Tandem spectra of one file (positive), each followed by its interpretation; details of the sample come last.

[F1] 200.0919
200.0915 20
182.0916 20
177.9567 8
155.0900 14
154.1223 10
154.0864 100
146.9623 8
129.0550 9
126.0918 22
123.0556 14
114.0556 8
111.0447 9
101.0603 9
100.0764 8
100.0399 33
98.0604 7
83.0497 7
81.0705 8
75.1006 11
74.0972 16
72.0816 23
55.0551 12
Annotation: The ion is C9H14NO4+. Eluted at 271 s.
Fragment ions: m/z 55.0551 C4H7+; m/z 72.0816 C4H10N+; m/z 81.0705 C6H9+; m/z 83.0497 C5H7O+; m/z 98.0604 C5H8NO+; m/z 100.0399 C4H6NO2+; m/z 100.0764 C5H10NO+; m/z 101.0603 C5H9O2+; m/z 111.0447 C6H7O2+; m/z 114.0556 C5H8NO2+; m/z 126.0918 C7H12NO+; m/z 129.0550 C6H9O3+; m/z 154.0864 C8H12NO2+; m/z 200.0915 C9H14NO4+ (precursor)

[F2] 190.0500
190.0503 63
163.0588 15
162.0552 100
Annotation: C10H8NO3+; most likely C10H7NO3 as [M+H]+. No structure assigned. Eluted at 273 s.
Fragment ions: m/z 162.0552 C9H8NO2+; m/z 190.0503 C10H8NO3+ (precursor)
Candidates for C10H7NO3 [M+H]+, with the chance of each: Kynurenic acid, O=C(O)c1cc(=O)c2ccccc2[nH]1: 0.22; something else: 0.78

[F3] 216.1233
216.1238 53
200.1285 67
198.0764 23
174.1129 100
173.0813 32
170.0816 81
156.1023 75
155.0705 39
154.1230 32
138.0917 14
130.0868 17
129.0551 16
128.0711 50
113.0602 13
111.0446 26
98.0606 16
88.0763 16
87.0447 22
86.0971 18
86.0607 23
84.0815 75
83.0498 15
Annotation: The ion is C10H18NO4+. Eluted at 273 s.
Fragment ions: m/z 83.0498 C5H7O+; m/z 84.0815 C5H10N+; m/z 86.0607 C4H8NO+; m/z 86.0971 C5H12N+; m/z 87.0447 C4H7O2+; m/z 88.0763 C4H10NO+; m/z 98.0606 C5H8NO+; m/z 111.0446 C6H7O2+; m/z 113.0602 C6H9O2+; m/z 128.0711 C6H10NO2+; m/z 129.0551 C6H9O3+; m/z 130.0868 C6H12NO2+; m/z 138.0917 C8H12NO+; m/z 154.1230 C9H16NO+; m/z 155.0705 C8H11O3+; m/z 156.1023 C8H14NO2+; m/z 170.0816 C8H12NO3+; m/z 173.0813 C8H13O4+; m/z 174.1129 C8H16NO3+; m/z 216.1238 C10H18NO4+ (precursor)

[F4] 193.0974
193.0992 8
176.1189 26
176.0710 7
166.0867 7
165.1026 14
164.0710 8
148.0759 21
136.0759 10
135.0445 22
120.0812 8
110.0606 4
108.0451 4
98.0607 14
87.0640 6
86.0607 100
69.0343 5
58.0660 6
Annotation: The ion is C10H13N2O2+. Eluted at 274 s.
Fragment ions: m/z 58.0660 C3H8N+; m/z 69.0343 C4H5O+; m/z 86.0607 C4H8NO+; m/z 98.0607 C5H8NO+; m/z 108.0451 C6H6NO+; m/z 110.0606 C6H8NO+; m/z 120.0812 C8H10N+; m/z 135.0445 C8H7O2+; m/z 136.0759 C8H10NO+; m/z 148.0759 C9H10NO+; m/z 164.0710 C9H10NO2+; m/z 165.1026 C9H13N2O+; m/z 166.0867 C9H12NO2+; m/z 176.0710 C10H10NO2+; m/z 193.0992 C10H13N2O2+ (precursor)

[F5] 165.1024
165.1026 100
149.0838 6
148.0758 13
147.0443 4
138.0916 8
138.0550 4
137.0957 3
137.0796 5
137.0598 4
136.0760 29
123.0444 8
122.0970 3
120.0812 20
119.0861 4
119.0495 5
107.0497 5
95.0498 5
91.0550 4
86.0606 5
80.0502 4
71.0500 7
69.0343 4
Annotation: The ion is C9H13N2O+. Eluted at 274 s.
Fragment ions: m/z 69.0343 C4H5O+; m/z 71.0500 C4H7O+; m/z 80.0502 C5H6N+; m/z 86.0606 C4H8NO+; m/z 91.0550 C7H7+; m/z 95.0498 C6H7O+; m/z 107.0497 C7H7O+; m/z 119.0495 C8H7O+; m/z 120.0812 C8H10N+; m/z 122.0970 C8H12N+; m/z 136.0760 C8H10NO+; m/z 138.0916 C8H12NO+; m/z 148.0758 C9H10NO+; m/z 149.0838 C9H11NO+•; m/z 165.1026 C9H13N2O+ (precursor)

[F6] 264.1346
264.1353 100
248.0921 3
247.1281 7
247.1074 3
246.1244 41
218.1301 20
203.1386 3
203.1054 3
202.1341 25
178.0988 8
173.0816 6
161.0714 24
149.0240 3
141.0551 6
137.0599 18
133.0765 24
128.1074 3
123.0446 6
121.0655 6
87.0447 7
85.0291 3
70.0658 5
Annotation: The ion is C13H18N3O3+. Eluted at 274 s.
Fragment ions: m/z 70.0658 C4H8N+; m/z 85.0291 C4H5O2+; m/z 87.0447 C4H7O2+; m/z 121.0655 C8H9O+; m/z 123.0446 C7H7O2+; m/z 128.1074 C7H14NO+; m/z 133.0765 C8H9N2+; m/z 137.0599 C8H9O2+; m/z 141.0551 C7H9O3+; m/z 149.0240 C8H5O3+; m/z 161.0714 C9H9N2O+; m/z 178.0988 C9H12N3O+; m/z 202.1341 C12H16N3+; m/z 218.1301 C12H16N3O+; m/z 246.1244 C13H16N3O2+; m/z 264.1353 C13H18N3O3+ (precursor)

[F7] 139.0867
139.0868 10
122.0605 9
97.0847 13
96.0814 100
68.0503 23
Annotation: C7H11N2O+; most likely C7H10N2O as [M+H]+. No structure assigned. Eluted at 275 s.
Fragment ions: m/z 68.0503 C4H6N+; m/z 96.0814 C6H10N+; m/z 122.0605 C7H8NO+; m/z 139.0868 C7H11N2O+ (precursor)

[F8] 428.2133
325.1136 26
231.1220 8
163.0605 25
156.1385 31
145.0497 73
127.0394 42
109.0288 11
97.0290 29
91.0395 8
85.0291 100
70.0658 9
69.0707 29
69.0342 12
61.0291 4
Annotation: The ion is C17H34NO11+. Eluted at 276 s.
Fragment ions: m/z 61.0291 C2H5O2+; m/z 69.0342 C4H5O+; m/z 69.0707 C5H9+; m/z 85.0291 C4H5O2+; m/z 91.0395 C3H7O3+; m/z 97.0290 C5H5O2+; m/z 109.0288 C6H5O2+; m/z 127.0394 C6H7O3+; m/z 145.0497 C6H9O4+; m/z 156.1385 C9H18NO+; m/z 163.0605 C6H11O5+; m/z 325.1136 C12H21O10+

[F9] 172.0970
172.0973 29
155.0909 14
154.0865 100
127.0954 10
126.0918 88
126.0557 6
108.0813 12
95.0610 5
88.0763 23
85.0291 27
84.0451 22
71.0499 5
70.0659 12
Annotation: C8H14NO3+; most likely C8H13NO3 as [M+H]+. No structure assigned. Eluted at 277 s.
Fragment ions: m/z 70.0659 C4H8N+; m/z 71.0499 C4H7O+; m/z 84.0451 C4H6NO+; m/z 85.0291 C4H5O2+; m/z 88.0763 C4H10NO+; m/z 108.0813 C7H10N+; m/z 126.0557 C6H8NO2+; m/z 126.0918 C7H12NO+; m/z 154.0865 C8H12NO2+; m/z 172.0973 C8H14NO3+ (precursor)

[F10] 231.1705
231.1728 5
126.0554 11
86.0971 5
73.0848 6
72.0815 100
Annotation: The ion is C11H23N2O3+. Eluted at 277 s.
Fragment ions: m/z 72.0815 C4H10N+; m/z 86.0971 C5H12N+; m/z 126.0554 C6H8NO2+; m/z 231.1728 C11H23N2O3+ (precursor)

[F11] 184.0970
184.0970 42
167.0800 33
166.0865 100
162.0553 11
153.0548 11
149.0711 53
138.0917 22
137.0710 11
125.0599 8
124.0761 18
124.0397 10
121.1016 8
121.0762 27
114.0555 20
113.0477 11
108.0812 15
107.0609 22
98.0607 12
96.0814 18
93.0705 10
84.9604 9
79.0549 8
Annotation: The ion is C9H14NO3+. This ion alone may not settle the call. Eluted at 278 s.
Fragment ions: m/z 79.0549 C6H7+; m/z 93.0705 C7H9+; m/z 96.0814 C6H10N+; m/z 98.0607 C5H8NO+; m/z 108.0812 C7H10N+; m/z 114.0555 C5H8NO2+; m/z 124.0397 C6H6NO2+; m/z 124.0761 C7H10NO+; m/z 125.0599 C7H9O2+; m/z 138.0917 C8H12NO+; m/z 153.0548 C8H9O3+; m/z 166.0865 C9H12NO2+; m/z 184.0970 C9H14NO3+ (precursor)

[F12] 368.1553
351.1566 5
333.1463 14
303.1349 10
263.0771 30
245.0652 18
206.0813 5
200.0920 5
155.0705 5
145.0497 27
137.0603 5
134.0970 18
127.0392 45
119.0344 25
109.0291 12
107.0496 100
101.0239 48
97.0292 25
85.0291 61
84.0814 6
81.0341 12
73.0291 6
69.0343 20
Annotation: C14H26NO10+; most likely C14H22O10 as [M+NH4]+. No structure assigned. Eluted at 278 s.
Fragment ions: m/z 69.0343 C4H5O+; m/z 73.0291 C3H5O2+; m/z 81.0341 C5H5O+; m/z 85.0291 C4H5O2+; m/z 97.0292 C5H5O2+; m/z 101.0239 C4H5O3+; m/z 107.0496 C7H7O+; m/z 109.0291 C6H5O2+; m/z 119.0344 C4H7O4+; m/z 127.0392 C6H7O3+; m/z 137.0603 C8H9O2+; m/z 145.0497 C6H9O4+; m/z 155.0705 C8H11O3+; m/z 200.0920 C9H14NO4+; m/z 206.0813 C11H12NO3+; m/z 263.0771 C10H15O8+

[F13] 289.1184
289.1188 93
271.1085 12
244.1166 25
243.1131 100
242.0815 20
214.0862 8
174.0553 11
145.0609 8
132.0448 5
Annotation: C15H17N2O4+; most likely C15H16N2O4 as [M+H]+. No structure assigned. Eluted at 280 s.
Fragment ions: m/z 132.0448 C8H6NO+; m/z 145.0609 C5H9N2O3+; m/z 174.0553 C10H8NO2+; m/z 214.0862 C13H12NO2+; m/z 242.0815 C14H12NO3+; m/z 243.1131 C14H15N2O2+; m/z 271.1085 C15H15N2O3+; m/z 289.1188 C15H17N2O4+ (precursor)
Candidates for C15H16N2O4 [M+H]+, with the chance of each: C=C1C2=C(C(=O)C(C)=C(OC)C2=O)N2CC3C(N3C)C12O: 0.06; O=C1CNC2(O)C3Cc4ccc(O)c5c4C2(CCN3)C1O5: 0.04; something else: 0.90

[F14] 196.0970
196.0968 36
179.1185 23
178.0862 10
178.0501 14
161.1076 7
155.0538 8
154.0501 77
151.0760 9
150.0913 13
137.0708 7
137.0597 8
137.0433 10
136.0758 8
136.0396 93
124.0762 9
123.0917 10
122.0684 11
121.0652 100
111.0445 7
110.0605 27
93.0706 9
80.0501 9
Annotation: C10H14NO3+; most likely C10H13NO3 as [M+H]+. No structure assigned. Eluted at 281 s.
Fragment ions: m/z 80.0501 C5H6N+; m/z 93.0706 C7H9+; m/z 110.0605 C6H8NO+; m/z 111.0445 C6H7O2+; m/z 121.0652 C8H9O+; m/z 124.0762 C7H10NO+; m/z 136.0396 C7H6NO2+; m/z 136.0758 C8H10NO+; m/z 137.0597 C8H9O2+; m/z 150.0913 C9H12NO+; m/z 151.0760 C9H11O2+; m/z 154.0501 C7H8NO3+; m/z 178.0862 C10H12NO2+; m/z 196.0968 C10H14NO3+ (precursor)

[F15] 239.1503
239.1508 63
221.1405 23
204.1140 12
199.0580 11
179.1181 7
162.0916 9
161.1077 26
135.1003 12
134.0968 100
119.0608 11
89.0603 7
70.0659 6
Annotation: The ion is C11H19N4O2+. Eluted at 282 s.
Fragment ions: m/z 70.0659 C4H8N+; m/z 119.0608 C7H7N2+; m/z 134.0968 C9H12N+; m/z 161.1077 C10H13N2+; m/z 162.0916 C10H12NO+; m/z 179.1181 C10H15N2O+; m/z 204.1140 C11H14N3O+; m/z 239.1508 C11H19N4O2+ (precursor)

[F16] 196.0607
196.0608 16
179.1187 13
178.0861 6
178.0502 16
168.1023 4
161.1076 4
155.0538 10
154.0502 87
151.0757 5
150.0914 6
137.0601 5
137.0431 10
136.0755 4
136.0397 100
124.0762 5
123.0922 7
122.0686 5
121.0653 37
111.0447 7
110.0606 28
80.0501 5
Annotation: C9H10NO4+; most likely C9H9NO4 as [M+H]+. No structure assigned. Eluted at 282 s.
Fragment ions: m/z 80.0501 C5H6N+; m/z 110.0606 C6H8NO+; m/z 111.0447 C6H7O2+; m/z 121.0653 C8H9O+; m/z 124.0762 C7H10NO+; m/z 136.0397 C7H6NO2+; m/z 137.0601 C8H9O2+; m/z 154.0502 C7H8NO3+; m/z 178.0502 C9H8NO3+; m/z 196.0608 C9H10NO4+ (precursor)
Candidates for C9H9NO4 [M+H]+, with the chance of each: 3-Acetamido-4-hydroxybenzoic acid, CC(=O)Nc1cc(C(=O)O)ccc1O: 0.09; 4-acetamido-3-hydroxybenzoic acid, CC(=O)Nc1ccc(C(=O)O)cc1O: 0.04; something else: 0.87

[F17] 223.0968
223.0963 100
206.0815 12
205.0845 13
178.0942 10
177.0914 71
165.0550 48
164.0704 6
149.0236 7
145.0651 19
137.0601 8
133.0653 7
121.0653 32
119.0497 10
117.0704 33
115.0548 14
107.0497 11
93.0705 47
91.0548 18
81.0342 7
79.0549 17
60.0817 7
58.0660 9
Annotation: The ion is C12H15O4+. Eluted at 282 s.
Fragment ions: m/z 79.0549 C6H7+; m/z 81.0342 C5H5O+; m/z 91.0548 C7H7+; m/z 93.0705 C7H9+; m/z 107.0497 C7H7O+; m/z 115.0548 C9H7+; m/z 117.0704 C9H9+; m/z 119.0497 C8H7O+; m/z 121.0653 C8H9O+; m/z 133.0653 C9H9O+; m/z 137.0601 C8H9O2+; m/z 145.0651 C10H9O+; m/z 149.0236 C8H5O3+; m/z 165.0550 C9H9O3+; m/z 177.0914 C11H13O2+; m/z 223.0963 C12H15O4+ (precursor)

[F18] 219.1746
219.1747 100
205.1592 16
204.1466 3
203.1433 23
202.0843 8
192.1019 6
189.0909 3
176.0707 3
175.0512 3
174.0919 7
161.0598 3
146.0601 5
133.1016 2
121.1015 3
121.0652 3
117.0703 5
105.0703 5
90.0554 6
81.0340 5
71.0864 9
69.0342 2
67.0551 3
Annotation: The ion is C15H23O+. Eluted at 283 s.
Fragment ions: m/z 67.0551 C5H7+; m/z 69.0342 C4H5O+; m/z 71.0864 C5H11+; m/z 81.0340 C5H5O+; m/z 105.0703 C8H9+; m/z 117.0703 C9H9+; m/z 121.0652 C8H9O+; m/z 121.1015 C9H13+; m/z 133.1016 C10H13+; m/z 203.1433 C14H19O+; m/z 205.1592 C14H21O+; m/z 219.1747 C15H23O+ (precursor)

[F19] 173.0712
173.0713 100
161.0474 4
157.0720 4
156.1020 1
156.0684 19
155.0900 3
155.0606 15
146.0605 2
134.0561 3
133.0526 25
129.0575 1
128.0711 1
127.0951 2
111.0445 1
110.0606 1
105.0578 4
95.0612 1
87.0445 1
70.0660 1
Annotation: C10H9N2O+; most likely C10H8N2O as [M+H]+. No structure assigned. Eluted at 283 s.
Fragment ions: m/z 105.0578 C7H7N+•; m/z 133.0526 C8H7NO+•; m/z 146.0605 C9H8NO+; m/z 155.0606 C10H7N2+; m/z 156.0684 C10H8N2+•; m/z 173.0713 C10H9N2O+ (precursor)

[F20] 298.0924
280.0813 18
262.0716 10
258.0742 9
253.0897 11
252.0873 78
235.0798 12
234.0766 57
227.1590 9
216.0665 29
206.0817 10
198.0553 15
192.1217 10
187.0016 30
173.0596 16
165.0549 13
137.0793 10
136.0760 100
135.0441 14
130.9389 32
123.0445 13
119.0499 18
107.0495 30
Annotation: The ion is C13H16NO7+. Eluted at 285 s.
Fragment ions: m/z 107.0495 C7H7O+; m/z 119.0499 C8H7O+; m/z 123.0445 C7H7O2+; m/z 135.0441 C8H7O2+; m/z 136.0760 C8H10NO+; m/z 165.0549 C9H9O3+; m/z 173.0596 C11H9O2+; m/z 198.0553 C12H8NO2+; m/z 206.0817 C11H12NO3+; m/z 216.0665 C12H10NO3+; m/z 234.0766 C12H12NO4+; m/z 252.0873 C12H14NO5+; m/z 262.0716 C13H12NO5+

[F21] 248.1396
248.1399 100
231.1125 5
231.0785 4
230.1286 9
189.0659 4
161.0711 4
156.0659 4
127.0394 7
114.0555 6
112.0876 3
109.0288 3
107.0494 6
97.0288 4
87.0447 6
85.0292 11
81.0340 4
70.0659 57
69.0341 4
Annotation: The ion is C13H18N3O2+. Eluted at 285 s.
Fragment ions: m/z 69.0341 C4H5O+; m/z 70.0659 C4H8N+; m/z 81.0340 C5H5O+; m/z 85.0292 C4H5O2+; m/z 87.0447 C4H7O2+; m/z 97.0288 C5H5O2+; m/z 107.0494 C7H7O+; m/z 109.0288 C6H5O2+; m/z 112.0876 C5H10N3+; m/z 114.0555 C5H8NO2+; m/z 161.0711 C9H9N2O+; m/z 189.0659 C10H9N2O2+; m/z 248.1399 C13H18N3O2+ (precursor)

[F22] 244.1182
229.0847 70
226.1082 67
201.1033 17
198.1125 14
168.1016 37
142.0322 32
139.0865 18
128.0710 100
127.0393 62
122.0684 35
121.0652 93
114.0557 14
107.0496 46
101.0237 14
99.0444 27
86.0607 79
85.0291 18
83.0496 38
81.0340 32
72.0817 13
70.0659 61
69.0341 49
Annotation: No confident match or formula. Eluted at 286 s.

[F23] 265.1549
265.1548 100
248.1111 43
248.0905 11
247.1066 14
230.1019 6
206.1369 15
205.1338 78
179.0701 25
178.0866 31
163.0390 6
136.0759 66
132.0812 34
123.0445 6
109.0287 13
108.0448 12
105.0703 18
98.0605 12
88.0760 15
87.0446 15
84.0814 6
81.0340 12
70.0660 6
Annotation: The ion is C14H21N2O3+. Eluted at 287 s.
Fragment ions: m/z 70.0660 C4H8N+; m/z 81.0340 C5H5O+; m/z 84.0814 C5H10N+; m/z 87.0446 C4H7O2+; m/z 88.0760 C4H10NO+; m/z 98.0605 C5H8NO+; m/z 105.0703 C8H9+; m/z 108.0448 C6H6NO+; m/z 109.0287 C6H5O2+; m/z 123.0445 C7H7O2+; m/z 132.0812 C9H10N+; m/z 136.0759 C8H10NO+; m/z 163.0390 C9H7O3+; m/z 178.0866 C10H12NO2+; m/z 179.0701 C10H11O3+; m/z 205.1338 C12H17N2O+; m/z 265.1548 C14H21N2O3+ (precursor)

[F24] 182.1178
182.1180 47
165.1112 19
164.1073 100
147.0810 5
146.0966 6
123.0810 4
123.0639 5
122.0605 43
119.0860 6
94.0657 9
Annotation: C10H16NO2+; most likely C10H15NO2 as [M+H]+. No structure assigned. Eluted at 288 s.
Fragment ions: m/z 94.0657 C6H8N+; m/z 119.0860 C9H11+; m/z 122.0605 C7H8NO+; m/z 123.0810 C8H11O+; m/z 146.0966 C10H12N+; m/z 147.0810 C10H11O+; m/z 164.1073 C10H14NO+; m/z 182.1180 C10H16NO2+ (precursor)

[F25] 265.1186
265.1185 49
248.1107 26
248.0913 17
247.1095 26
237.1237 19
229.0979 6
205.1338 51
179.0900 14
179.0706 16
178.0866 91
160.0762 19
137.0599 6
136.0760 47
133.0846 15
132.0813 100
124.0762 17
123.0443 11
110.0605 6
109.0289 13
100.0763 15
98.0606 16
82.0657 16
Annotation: C13H17N2O4+; most likely C13H16N2O4 as [M+H]+. No structure assigned. Eluted at 290 s.
Fragment ions: m/z 82.0657 C5H8N+; m/z 98.0606 C5H8NO+; m/z 100.0763 C5H10NO+; m/z 109.0289 C6H5O2+; m/z 110.0605 C6H8NO+; m/z 123.0443 C7H7O2+; m/z 124.0762 C7H10NO+; m/z 132.0813 C9H10N+; m/z 136.0760 C8H10NO+; m/z 137.0599 C8H9O2+; m/z 160.0762 C10H10NO+; m/z 178.0866 C10H12NO2+; m/z 179.0706 C10H11O3+; m/z 229.0979 C13H13N2O2+; m/z 237.1237 C12H17N2O3+; m/z 247.1095 C13H15N2O3+; m/z 265.1185 C13H17N2O4+ (precursor)
Candidates for C13H16N2O4 [M+H]+, with the chance of each: N-gamma-Acetyl-N-2-formyl-5-methoxykynurenamine, COc1ccc(NC=O)c(C(=O)CCNC(C)=O)c1: 0.09; O=C(O)C(CO)NC(=O)C1Cc2ccccc2CN1: 0.08; something else: 0.83

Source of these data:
Species: Cyrtopodium glutiniferum
Mass spectrometer: Q Exactive Plus
Preparation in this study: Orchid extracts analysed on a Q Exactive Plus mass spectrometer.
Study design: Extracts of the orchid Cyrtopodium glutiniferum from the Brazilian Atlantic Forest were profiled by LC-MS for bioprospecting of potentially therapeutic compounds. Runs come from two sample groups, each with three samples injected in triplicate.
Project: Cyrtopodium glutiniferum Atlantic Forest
